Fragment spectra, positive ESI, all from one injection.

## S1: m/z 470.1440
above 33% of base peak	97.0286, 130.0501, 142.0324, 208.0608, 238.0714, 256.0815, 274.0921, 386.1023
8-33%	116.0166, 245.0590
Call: C16H28N3O11S+; most likely C16H27N3O11S as [M+H]+. No structure assigned. Class: Carboxylic acids and derivatives. (p = 0.90). RT 147 s.
Peaks: 386.1023 = C15H20N3O7S+ (CH8O4 lost); 274.0921 = C11H16NO7+; 256.0815 = C11H14NO6+; 245.0590 = C9H13N2O4S+; 238.0714 = C11H12NO5+; 208.0608 = C10H10NO4+; 142.0324 = C6H8NOS+; 130.0501 = C5H8NO3+; 116.0166 = C4H6NOS+; 97.0286 = C5H5O2+
Candidates for C16H27N3O11S [M+H]+, with the chance of each: 0.07 O=C(O)CNC(=O)C(CS)NC(=O)CCC(NCC(=O)C(O)C(O)C(O)CO)C(=O)O (in silico); 0.06 O=CC(NC(CCC(=O)NC(CS)C(=O)NCC(=O)O)C(=O)O)C(O)C(O)C(O)CO (in silico); 0.87 none of these

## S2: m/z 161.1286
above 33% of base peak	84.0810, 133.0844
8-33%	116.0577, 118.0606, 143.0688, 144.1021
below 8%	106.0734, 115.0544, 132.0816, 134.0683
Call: The ion is C7H17N2O2+. Class: Carboxylic acids and derivatives. (p = 1.00). RT 159 s.
Peaks: 144.1021 = C7H14NO2+ (NH3 lost); 84.0810 = C5H10N+ (C2H7NO2 lost)

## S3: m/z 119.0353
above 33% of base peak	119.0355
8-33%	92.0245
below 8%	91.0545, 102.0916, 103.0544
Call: The ion is C5H3N4+. This ion alone may not settle the call. (p = 0.92). RT 197 s.
Peaks: 119.0355 = C5H3N4+ (precursor); 92.0245 = C4H2N3+ (HCN lost)

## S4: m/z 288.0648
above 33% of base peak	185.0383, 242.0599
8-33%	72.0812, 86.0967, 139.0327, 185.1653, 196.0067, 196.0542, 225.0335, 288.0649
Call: C10H14N3O5S+; most likely C10H13N3O5S as [M+H]+. No structure assigned. Class: Carboxylic acids and derivatives. (p = 0.95). RT 212 s.
Peaks: 288.0649 = C10H14N3O5S+ (precursor); 242.0599 = C9H12N3O3S+ (CH2O2 lost); 225.0335 = C9H9N2O3S+ (CH5NO2 lost); 196.0542 = C8H10N3OS+ (C2H4O4 lost); 196.0067 = C8H6NO3S+ (C2H8N2O2 lost); 185.0383 = C7H9N2O2S+; 139.0327 = C6H7N2S+; 72.0812 = C4H10N+
Candidates for C10H13N3O5S [M+H]+, with the chance of each: 0.34 NC(CCc1nc(C(=O)NCC(=O)O)cs1)C(=O)O; 0.66 none of these

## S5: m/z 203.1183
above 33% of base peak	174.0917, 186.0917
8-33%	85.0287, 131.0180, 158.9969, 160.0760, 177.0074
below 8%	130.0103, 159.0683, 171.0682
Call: C12H15N2O+; most likely C12H14N2O as [M+H]+. No structure assigned. (p = 0.98). RT 218 s.
Peaks: 186.0917 = C12H12NO+ (NH3 lost); 174.0917 = C11H12NO+ (CH3N lost); 160.0760 = C10H10NO+ (C2H5N lost)
Candidates for C12H14N2O [M+H]+, with the chance of each: 0.20 Tetrahydroharmol, CC1NCCc2c1[nH]c1cc(O)ccc21; 0.19 1-methyl-2,3,4,9-tetrahydro-1H-pyrido[3,4-b]indol-6-ol, CC1NCCc2c1[nH]c1ccc(O)cc21; 0.03 1,2,3,4,5,6-hexahydroazepino[4,5-b]indol-8-ol, Oc1ccc2c3c([nH]c2c1)CCNCC3; 0.58 none of these

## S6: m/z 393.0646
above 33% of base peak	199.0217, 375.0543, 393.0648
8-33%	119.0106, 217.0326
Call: The ion is C12H18NaO13+. (p = 1.00). RT 242 s.
Peaks: 393.0648 = C12H18NaO13+ (precursor); 375.0543 = C12H16NaO12+ (H2O lost); 217.0326 = C6H10NaO7+; 199.0217 = C6H8NaO6+; 119.0106 = C5H4NaO2+

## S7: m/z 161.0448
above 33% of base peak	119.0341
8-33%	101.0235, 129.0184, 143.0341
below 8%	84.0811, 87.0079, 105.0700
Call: The ion is C6H9O5+. (p = 1.00). RT 300 s.
Peaks: 143.0341 = C6H7O4+ (H2O lost); 129.0184 = C5H5O4+ (CH4O lost); 119.0341 = C4H7O4+ (C2H2O lost); 101.0235 = C4H5O3+ (C2H4O2 lost); 87.0079 = C3H3O3+ (C3H6O2 lost)

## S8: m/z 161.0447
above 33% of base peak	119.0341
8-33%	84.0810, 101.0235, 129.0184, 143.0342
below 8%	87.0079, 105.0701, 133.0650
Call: The ion is C6H9O5+. (p = 1.00). RT 320 s.
Peaks: 143.0342 = C6H7O4+ (H2O lost); 129.0184 = C5H5O4+ (CH4O lost); 119.0341 = C4H7O4+ (C2H2O lost); 101.0235 = C4H5O3+ (C2H4O2 lost); 87.0079 = C3H3O3+ (C3H6O2 lost)

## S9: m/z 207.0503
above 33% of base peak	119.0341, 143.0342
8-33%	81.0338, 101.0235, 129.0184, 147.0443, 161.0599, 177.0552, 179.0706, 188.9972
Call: C7H11O7+; most likely C7H10O7 as [M+H]+. No structure assigned. Class: Carboxylic acids and derivatives. (p = 0.98). RT 324 s.
Peaks: 143.0342 = C6H7O4+ (CH2O2 + H2O lost); 129.0184 = C5H5O4+ (C2H6O3 lost); 119.0341 = C4H7O4+ (C3H4O3 lost); 101.0235 = C4H5O3+; 81.0338 = C5H5O+
Candidates for C7H10O7 [M+H]+, with the chance of each: 0.17 Homocitric acid, O=C(O)CCC(O)(CC(=O)O)C(=O)O; 0.08 2-hydroxy-2-(2-methoxy-2-oxoethyl)butanedioic acid, COC(=O)CC(O)(CC(=O)O)C(=O)O; 0.04 3-Hydroxy-3-(methoxycarbonyl)pentanedioic acid, COC(=O)C(O)(CC(=O)O)CC(=O)O; 0.04 3-(carboxymethyl)-3-hydroxypentanedioic acid, O=C(O)CC(O)(CC(=O)O)CC(=O)O; 0.03 2-methylcitrate, CC(C(=O)O)C(O)(CC(=O)O)C(=O)O; 0.64 none of these

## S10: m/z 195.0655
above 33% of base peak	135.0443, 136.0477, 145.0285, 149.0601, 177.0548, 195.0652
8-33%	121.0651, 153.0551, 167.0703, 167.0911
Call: C10H11O4+; most likely C10H10O4 as [M+H]+. No structure assigned. (p = 0.83). RT 370 s.
Peaks: 195.0652 = C10H11O4+ (precursor); 177.0548 = C10H9O3+ (H2O lost); 167.0703 = C9H11O3+ (CO lost); 153.0551 = C8H9O3+ (C2H2O lost); 149.0601 = C9H9O2+ (CH2O2 lost); 145.0285 = C9H5O2+ (CH6O2 lost); 135.0443 = C8H7O2+ (C2H4O2 lost); 121.0651 = C8H9O+ (C2H2O3 lost)

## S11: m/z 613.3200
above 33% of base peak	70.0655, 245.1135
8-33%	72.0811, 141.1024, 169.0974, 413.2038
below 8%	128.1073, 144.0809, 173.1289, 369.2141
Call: C27H45N6O10+; most likely C27H44N6O10 as [M+H]+. No structure assigned. Class: Polypeptides. (p = 0.95). RT 445 s.
Peaks: 413.2038 = C18H29N4O7+; 245.1135 = C10H17N2O5+; 173.1289 = C8H17N2O2+; 169.0974 = C8H13N2O2+; 144.0809 = C10H10N+; 141.1024 = C7H13N2O+; 128.1073 = C7H14NO+; 72.0811 = C4H10N+; 70.0655 = C4H8N+
Candidates for C27H44N6O10 [M+H]+, with the chance of each: 0.10 CC(NC(=O)C1CCCN1C(=O)C(NC(=O)C(N)C(C)C)C(C)O)C(=O)N1CCCC1C(=O)NC(CCC(=O)O)C(=O)O (in silico); 0.90 none of these

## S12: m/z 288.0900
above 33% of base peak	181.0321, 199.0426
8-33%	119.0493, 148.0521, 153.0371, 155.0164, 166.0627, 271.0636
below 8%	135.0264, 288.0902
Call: The ion is C12H18NO5S+. Class: Carboxylic acids and derivatives. (p = 0.99). RT 452 s.
Peaks: 288.0902 = C12H18NO5S+ (precursor); 271.0636 = C12H15O5S+ (NH3 lost); 199.0426 = C9H11O3S+ (C3H7NO2 lost); 181.0321 = C9H9O2S+; 166.0627 = C9H10O3+•; 155.0164 = C7H7O2S+; 153.0371 = C8H9OS+; 148.0521 = C9H8O2+•; 135.0264 = C8H7S+; 119.0493 = C8H7O+

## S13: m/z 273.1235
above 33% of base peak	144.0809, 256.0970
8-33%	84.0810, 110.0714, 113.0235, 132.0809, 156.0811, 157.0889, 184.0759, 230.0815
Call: C15H17N2O3+; most likely C15H16N2O3 as [M+H]+. No structure assigned. (p = 0.96). RT 453 s.
Peaks: 256.0970 = C15H14NO3+ (NH3 lost); 230.0815 = C13H12NO3+ (C2H5N lost); 184.0759 = C12H10NO+ (C3H7NO2 lost); 156.0811 = C11H10N+; 144.0809 = C10H10N+; 132.0809 = C9H10N+; 113.0235 = C5H5O3+; 84.0810 = C5H10N+

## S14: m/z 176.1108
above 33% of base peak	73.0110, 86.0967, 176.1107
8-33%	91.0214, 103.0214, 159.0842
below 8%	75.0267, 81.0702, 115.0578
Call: C8H18NOS+; most likely C8H17NOS as [M+H]+. No structure assigned. (p = 0.97). RT 456 s.
Peaks: 176.1107 = C8H18NOS+ (precursor); 159.0842 = C8H15OS+ (NH3 lost); 115.0578 = C6H11S+ (C2H7NO lost); 103.0214 = C4H7OS+ (C4H11N lost); 91.0214 = C3H7OS+ (C5H11N lost); 86.0967 = C5H12N+ (C3H6OS lost); 81.0702 = C6H9+ (C2H9NOS lost); 75.0267 = C3H7S+; 73.0110 = C3H5S+

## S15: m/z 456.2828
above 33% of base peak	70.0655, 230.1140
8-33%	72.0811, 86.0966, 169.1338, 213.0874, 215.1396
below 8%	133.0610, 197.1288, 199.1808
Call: C21H38N5O6+; most likely C21H37N5O6 as [M+H]+. No structure assigned. Class: Polypeptides. (p = 0.98). RT 459 s.
Peaks: 230.1140 = C9H16N3O4+; 215.1396 = C10H19N2O3+; 213.0874 = C9H13N2O4+; 199.1808 = C11H23N2O+; 197.1288 = C10H17N2O2+; 169.1338 = C9H17N2O+; 133.0610 = C4H9N2O3+; 86.0966 = C5H12N+; 72.0811 = C4H10N+; 70.0655 = C4H8N+

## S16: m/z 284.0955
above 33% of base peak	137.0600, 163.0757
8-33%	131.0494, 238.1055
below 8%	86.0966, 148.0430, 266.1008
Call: The ion is C13H18NO4S+. Class: Carboxylic acids and derivatives. (p = 0.98). RT 465 s.
Peaks: 163.0757 = C10H11O2+; 148.0430 = C5H10NO2S+; 137.0600 = C8H9O2+; 131.0494 = C9H7O+; 86.0966 = C5H12N+

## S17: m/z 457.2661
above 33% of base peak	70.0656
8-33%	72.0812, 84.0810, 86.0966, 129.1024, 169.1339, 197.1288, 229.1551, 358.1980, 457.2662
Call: C21H37N4O7+; most likely C21H36N4O7 as [M+H]+. No structure assigned. Class: Polypeptides. (p = 0.97). RT 466 s.
Peaks: 457.2662 = C21H37N4O7+ (precursor); 358.1980 = C16H28N3O6+ (C5H9NO lost); 229.1551 = C11H21N2O3+; 197.1288 = C10H17N2O2+; 169.1339 = C9H17N2O+; 129.1024 = C6H13N2O+; 86.0966 = C5H12N+; 84.0810 = C5H10N+; 72.0812 = C4H10N+; 70.0656 = C4H8N+

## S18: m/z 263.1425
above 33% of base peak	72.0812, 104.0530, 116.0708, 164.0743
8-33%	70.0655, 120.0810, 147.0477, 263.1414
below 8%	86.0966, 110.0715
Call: C11H23N2O3S+; most likely C11H22N2O3S as [M+H]+. No structure assigned. Class: Carboxylic acids and derivatives. (p = 0.93). RT 467 s.
Peaks: 263.1414 = C11H23N2O3S+ (precursor); 164.0743 = C6H14NO2S+ (C5H9NO lost); 147.0477 = C6H11O2S+; 120.0810 = C8H10N+; 116.0708 = C5H10NO2+; 104.0530 = C4H10NS+; 86.0966 = C5H12N+; 72.0812 = C4H10N+; 70.0655 = C4H8N+
Candidates for C11H22N2O3S [M+H]+, with the chance of each: 0.19 COC(=O)C(CCSC)NC(=O)C(N)C(C)C (in silico); 0.81 none of these

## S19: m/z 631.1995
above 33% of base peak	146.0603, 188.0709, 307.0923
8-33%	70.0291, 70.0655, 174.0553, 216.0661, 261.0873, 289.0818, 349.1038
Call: C26H35N2O16+; most likely C26H34N2O16 as [M+H]+. No structure assigned. (p = 0.94). RT 472 s.
Peaks: 349.1038 = C16H17N2O7+; 307.0923 = C14H15N2O6+; 289.0818 = C14H13N2O5+; 261.0873 = C13H13N2O4+; 216.0661 = C12H10NO3+; 188.0709 = C11H10NO2+; 174.0553 = C10H8NO2+; 146.0603 = C9H8NO+; 70.0655 = C4H8N+; 70.0291 = C3H4NO+
Candidates for C26H34N2O16 [M+H]+, with the chance of each: 0.10 O=C(O)CC(NC(=O)CC1C(=O)N(C2OC(CO)C(OC3OC(CO)C(O)C(O)C3O)C(O)C2O)c2ccccc21)C(=O)O; 0.03 O=C(O)CC(NC(=O)Cc1cn(C2OC(CO)C(O)C(O)C2OC2OC(CO)C(O)C(O)C2O)c2cccc(O)c12)C(=O)O (in silico); 0.87 none of these

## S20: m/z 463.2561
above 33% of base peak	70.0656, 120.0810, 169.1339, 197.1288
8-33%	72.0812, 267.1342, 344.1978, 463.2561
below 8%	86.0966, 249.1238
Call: C23H35N4O6+; most likely C23H34N4O6 as [M+H]+. No structure assigned. Class: Polypeptides. (p = 0.99). RT 473 s.
Peaks: 463.2561 = C23H35N4O6+ (precursor); 344.1978 = C19H26N3O3+; 267.1342 = C13H19N2O4+; 249.1238 = C13H17N2O3+; 197.1288 = C10H17N2O2+; 169.1339 = C9H17N2O+; 120.0810 = C8H10N+; 86.0966 = C5H12N+; 72.0812 = C4H10N+; 70.0656 = C4H8N+
Candidates for C23H34N4O6 [M+H]+, with the chance of each: 0.16 CC(C)C(NC(=O)C1CCCN1)C(=O)NC(Cc1ccccc1)C(=O)NC(C(=O)O)C(C)O (in silico); 0.84 none of these

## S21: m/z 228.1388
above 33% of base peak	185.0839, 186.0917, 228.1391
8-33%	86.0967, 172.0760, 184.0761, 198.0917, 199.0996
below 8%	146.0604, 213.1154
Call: The ion is best explained as C15H18NO+. RT 476 s.
Peaks: 228.1391 = C15H18NO+ (precursor); 213.1154 = C14H15NO+•; 199.0996 = C13H13NO+•; 198.0917 = C13H12NO+ (C2H6 lost); 186.0917 = C12H12NO+ (C3H6 lost); 185.0839 = C12H11NO+•; 184.0761 = C12H10NO+ (C3H8 lost); 172.0760 = C11H10NO+ (C4H8 lost); 146.0604 = C9H8NO+ (C6H10 lost); 86.0967 = C5H12N+

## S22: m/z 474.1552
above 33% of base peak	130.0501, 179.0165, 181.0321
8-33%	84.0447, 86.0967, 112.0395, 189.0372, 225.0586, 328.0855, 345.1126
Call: C19H28N3O9S+; most likely C19H27N3O9S as [M+H]+. No structure assigned. Class: Carboxylic acids and derivatives. (p = 0.97). RT 480 s.
Peaks: 345.1126 = C14H21N2O6S+; 328.0855 = C14H18NO6S+; 225.0586 = C11H13O3S+; 189.0372 = C11H9OS+; 181.0321 = C9H9O2S+; 179.0165 = C9H7O2S+; 130.0501 = C5H8NO3+; 112.0395 = C5H6NO2+; 86.0967 = C5H12N+; 84.0447 = C4H6NO+
Candidates for C19H27N3O9S [M+H]+, with the chance of each: 0.10 NC(CCC(=O)NC(CSc1cc(CCCO)cc(O)c1O)C(=O)NCC(=O)O)C(=O)O (in silico); 0.90 none of these

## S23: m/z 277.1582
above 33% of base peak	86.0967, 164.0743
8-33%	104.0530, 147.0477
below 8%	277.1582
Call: C12H25N2O3S+; most likely C12H24N2O3S as [M+H]+. No structure assigned. Class: Carboxylic acids and derivatives. (p = 1.00). RT 480 s.
Peaks: 277.1582 = C12H25N2O3S+ (precursor); 164.0743 = C6H14NO2S+; 147.0477 = C6H11O2S+; 104.0530 = C4H10NS+; 86.0967 = C5H12N+
Candidates for C12H24N2O3S [M+H]+, with the chance of each: 0.12 COC(=O)C(CCSC)NC(=O)C(N)CC(C)C (in silico); 0.88 none of these

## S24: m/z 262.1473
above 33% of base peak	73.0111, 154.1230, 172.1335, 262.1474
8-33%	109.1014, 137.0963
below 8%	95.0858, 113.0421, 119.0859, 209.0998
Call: The ion is C12H24NO3S+. (p = 0.94). RT 484 s.
Peaks: 262.1474 = C12H24NO3S+ (precursor); 209.0998 = C12H17OS+ (2 H2O + NH3 lost); 172.1335 = C9H18NO2+ (C3H6OS lost); 154.1230 = C9H16NO+; 137.0963 = C9H13O+; 119.0859 = C9H11+; 113.0421 = C6H9S+; 109.1014 = C8H13+; 95.0858 = C7H11+; 73.0111 = C3H5S+

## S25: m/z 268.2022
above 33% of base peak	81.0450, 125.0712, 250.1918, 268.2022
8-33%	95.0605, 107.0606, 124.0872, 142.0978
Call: The ion is C14H26N3O2+. Class: Fatty Acyls. (p = 1.00). RT 493 s.
Peaks: 268.2022 = C14H26N3O2+ (precursor); 250.1918 = C14H24N3O+ (H2O lost); 142.0978 = C6H12N3O+; 125.0712 = C6H9N2O+; 124.0872 = C6H10N3+; 107.0606 = C6H7N2+; 95.0605 = C5H7N2+; 81.0450 = C4H5N2+

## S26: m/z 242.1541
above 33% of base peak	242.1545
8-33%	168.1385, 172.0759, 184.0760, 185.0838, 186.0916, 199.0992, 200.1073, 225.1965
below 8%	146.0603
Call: Precursor ion composition C16H20NO+; no structure assigned. RT 498 s.
Peaks: 242.1545 = C16H20NO+ (precursor); 200.1073 = C13H14NO+ (C3H6 lost); 199.0992 = C13H13NO+•; 186.0916 = C12H12NO+ (C4H8 lost); 185.0838 = C12H11NO+•; 184.0760 = C12H10NO+ (C4H10 lost); 172.0759 = C11H10NO+ (C5H10 lost); 146.0603 = C9H8NO+ (C7H12 lost)

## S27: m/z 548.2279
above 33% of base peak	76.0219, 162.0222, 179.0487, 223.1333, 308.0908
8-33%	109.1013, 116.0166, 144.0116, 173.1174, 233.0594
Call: C23H38N3O10S+; most likely C23H37N3O10S as [M+H]+. No structure assigned. Class: Carboxylic acids and derivatives. (p = 0.97). RT 505 s.
Peaks: 308.0908 = C10H18N3O6S+; 223.1333 = C13H19O3+; 173.1174 = C9H17O3+; 162.0222 = C5H8NO3S+; 144.0116 = C5H6NO2S+; 116.0166 = C4H6NOS+; 109.1013 = C8H13+; 76.0219 = C2H6NS+

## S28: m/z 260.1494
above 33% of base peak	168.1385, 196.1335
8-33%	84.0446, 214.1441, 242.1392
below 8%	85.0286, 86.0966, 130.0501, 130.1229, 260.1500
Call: C12H22NO5+; most likely C12H21NO5 as [M+H]+. No structure assigned. Class: Carboxylic acids and derivatives. (p = 0.99). RT 508 s.
Peaks: 260.1500 = C12H22NO5+ (precursor); 242.1392 = C12H20NO4+ (H2O lost); 214.1441 = C11H20NO3+ (CH2O2 lost); 196.1335 = C11H18NO2+ (CH2O2 + H2O lost); 168.1385 = C10H18NO+ (C2H4O4 lost); 130.1229 = C7H16NO+; 130.0501 = C5H8NO3+; 86.0966 = C5H12N+; 85.0286 = C4H5O2+; 84.0446 = C4H6NO+

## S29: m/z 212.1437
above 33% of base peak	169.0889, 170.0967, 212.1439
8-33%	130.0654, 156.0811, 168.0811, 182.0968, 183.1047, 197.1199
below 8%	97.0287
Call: The ion is C15H18N+. (p = 1.00). RT 510 s.
Peaks: 212.1439 = C15H18N+ (precursor); 197.1199 = C14H15N+•; 183.1047 = C13H13N+•; 182.0968 = C13H12N+ (C2H6 lost); 170.0967 = C12H12N+ (C3H6 lost); 169.0889 = C12H11N+•; 168.0811 = C12H10N+ (C3H8 lost); 156.0811 = C11H10N+ (C4H8 lost); 130.0654 = C9H8N+ (C6H10 lost)

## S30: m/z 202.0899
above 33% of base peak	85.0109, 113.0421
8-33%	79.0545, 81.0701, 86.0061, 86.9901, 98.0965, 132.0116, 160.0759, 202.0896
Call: The ion is C9H16NO2S+. Class: Carboxylic acids and derivatives. (p = 0.99). RT 511 s.
Peaks: 202.0896 = C9H16NO2S+ (precursor); 132.0116 = C4H6NO2S+ (C5H10 lost); 113.0421 = C6H9S+ (C3H7NO2 lost); 98.0965 = C6H12N+; 86.9901 = C3H3OS+; 86.0061 = C3H4NS+; 85.0109 = C4H5S+; 81.0701 = C6H9+; 79.0545 = C6H7+

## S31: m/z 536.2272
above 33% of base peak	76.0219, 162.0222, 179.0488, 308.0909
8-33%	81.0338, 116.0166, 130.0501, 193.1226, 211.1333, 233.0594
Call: C22H38N3O10S+; most likely C22H37N3O10S as [M+H]+. No structure assigned. Class: Carboxylic acids and derivatives. (p = 0.98). RT 513 s.
Peaks: 308.0909 = C10H18N3O6S+; 211.1333 = C12H19O3+; 193.1226 = C12H17O2+; 162.0222 = C5H8NO3S+; 130.0501 = C5H8NO3+; 116.0166 = C4H6NOS+; 81.0338 = C5H5O+; 76.0219 = C2H6NS+

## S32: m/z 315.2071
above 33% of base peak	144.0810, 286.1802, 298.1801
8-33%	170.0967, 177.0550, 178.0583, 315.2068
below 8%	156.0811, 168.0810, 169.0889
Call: C19H27N2O2+; most likely C19H26N2O2 as [M+H]+. No structure assigned. (p = 0.81). RT 518 s.
Peaks: 315.2068 = C19H27N2O2+ (precursor); 298.1801 = C19H24NO2+ (NH3 lost); 286.1802 = C18H24NO2+ (CH3N lost); 170.0967 = C12H12N+; 168.0810 = C12H10N+; 156.0811 = C11H10N+; 144.0810 = C10H10N+
Candidates for C19H26N2O2 [M+H]+, with the chance of each: 0.17 O=C(O)CCCCCCCC1NCCc2c1[nH]c1ccccc21 (in silico); 0.83 none of these

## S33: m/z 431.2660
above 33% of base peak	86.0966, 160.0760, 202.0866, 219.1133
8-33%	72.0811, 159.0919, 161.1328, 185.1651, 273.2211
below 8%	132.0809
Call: C23H35N4O4+; most likely C23H34N4O4 as [M+H]+. No structure assigned. Class: Carboxylic acids and derivatives. (p = 0.98). RT 522 s.
Peaks: 273.2211 = C19H29O+; 219.1133 = C12H15N2O2+; 202.0866 = C12H12NO2+; 185.1651 = C10H21N2O+; 161.1328 = C12H17+; 160.0760 = C10H10NO+; 159.0919 = C10H11N2+; 132.0809 = C9H10N+; 86.0966 = C5H12N+; 72.0811 = C4H10N+
Candidates for C23H34N4O4 [M+H]+, with the chance of each: 0.23 COC(=O)C(Cc1c[nH]c2ccccc12)NC(=O)C(CC(C)C)NC(=O)C(N)C(C)C; 0.09 COC(=O)C(Cc1c[nH]c2ccccc12)NC(=O)C(NC(=O)C(N)CC(C)C)C(C)C (in silico); 0.68 none of these

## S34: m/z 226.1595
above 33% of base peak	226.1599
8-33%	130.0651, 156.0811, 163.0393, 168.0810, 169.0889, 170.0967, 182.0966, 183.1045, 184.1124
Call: The ion is C16H20N+. (p = 0.98). RT 528 s.
Peaks: 226.1599 = C16H20N+ (precursor); 184.1124 = C13H14N+ (C3H6 lost); 183.1045 = C13H13N+•; 182.0966 = C13H12N+ (C3H8 lost); 170.0967 = C12H12N+ (C4H8 lost); 169.0889 = C12H11N+•; 168.0810 = C12H10N+ (C4H10 lost); 156.0811 = C11H10N+ (C5H10 lost); 130.0651 = C9H8N+ (C7H12 lost)

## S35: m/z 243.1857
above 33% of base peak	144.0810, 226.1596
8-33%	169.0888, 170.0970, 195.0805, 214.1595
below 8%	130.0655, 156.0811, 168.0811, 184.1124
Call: C16H23N2+; most likely C16H22N2 as [M+H]+. No structure assigned. (p = 0.96). RT 529 s.
Peaks: 226.1596 = C16H20N+ (NH3 lost); 214.1595 = C15H20N+ (CH3N lost); 184.1124 = C13H14N+ (C3H9N lost); 170.0970 = C12H12N+ (C4H11N lost); 169.0888 = C12H11N+•; 156.0811 = C11H10N+ (C5H13N lost); 144.0810 = C10H10N+ (C6H13N lost); 130.0655 = C9H8N+
Candidates for C16H22N2 [M+H]+, with the chance of each: 0.07 1-pentyl-2,3,4,9-tetrahydro-1H-pyrido[3,4-b]indole, CCCCCC1NCCc2c1[nH]c1ccccc21; 0.05 CCCCC1(C)NCCc2c1[nH]c1ccccc21 (in silico); 0.03 CC(C)CCC1NCCc2c1[nH]c1ccccc21 (in silico); 0.85 none of these

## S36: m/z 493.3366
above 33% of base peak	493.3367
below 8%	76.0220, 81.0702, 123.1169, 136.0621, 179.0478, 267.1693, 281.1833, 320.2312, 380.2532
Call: C24H46N4NaO5+; most likely C24H46N4O5 as [M+Na]+. No structure assigned. Class: Polypeptides. This ion alone may not settle the call. (p = 0.90). RT 530 s.
Peaks: 493.3367 = C24H46N4NaO5+ (precursor); 380.2532 = C18H35N3NaO4+; 320.2312 = C16H31N3NaO2+; 267.1693 = C12H24N2NaO3+; 123.1169 = C9H15+; 81.0702 = C6H9+

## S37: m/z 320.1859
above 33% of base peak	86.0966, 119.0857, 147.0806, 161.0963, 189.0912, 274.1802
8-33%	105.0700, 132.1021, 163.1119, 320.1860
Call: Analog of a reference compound (CCC1CC2C(=O)CCC2C(C(=O)N=C(C(=O)O)C(C)CC)C1); mass difference -2.0157, -H2. Ion C18H26NO4+, neutral C18H25NO4. The scaffold is a hypothesis. RT 532 s.
Peaks: 320.1860 = C18H26NO4+ (precursor); 274.1802 = C17H24NO2+ (CH2O2 lost); 189.0912 = C12H13O2+; 163.1119 = C11H15O+; 161.0963 = C11H13O+; 132.1021 = C6H14NO2+; 119.0857 = C9H11+; 105.0700 = C8H9+; 86.0966 = C5H12N+

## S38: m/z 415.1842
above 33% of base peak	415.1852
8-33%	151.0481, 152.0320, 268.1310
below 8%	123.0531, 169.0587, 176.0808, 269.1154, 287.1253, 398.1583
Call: C20H28N2NaO6+; most likely C20H28N2O6 as [M+Na]+. No structure assigned. (p = 0.99). RT 552 s.
Peaks: 415.1852 = C20H28N2NaO6+ (precursor); 398.1583 = C20H25NNaO6+ (NH3 lost); 269.1154 = C15H18NaO3+; 268.1310 = C15H19NNaO2+; 169.0587 = C5H10N2NaO3+; 152.0320 = C5H7NNaO3+; 151.0481 = C5H8N2NaO2+; 123.0531 = C4H8N2NaO+
Candidates for C20H28N2O6 [M+Na]+, with the chance of each: 0.45 CC(C=CC1(O)C(C)=CC(=O)CC1(C)C)=CC(=O)NC(CCC(N)=O)C(=O)O; 0.55 none of these

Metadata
Organism: Solanum lycopersicum
Mass spectrometer: Q Exactive
Run details: material: Skin; method: Scherzo column, positive ESI, Q Exactive; extract: methanol-water (1:1)
Title: Tomato Endophyte Positive Mode
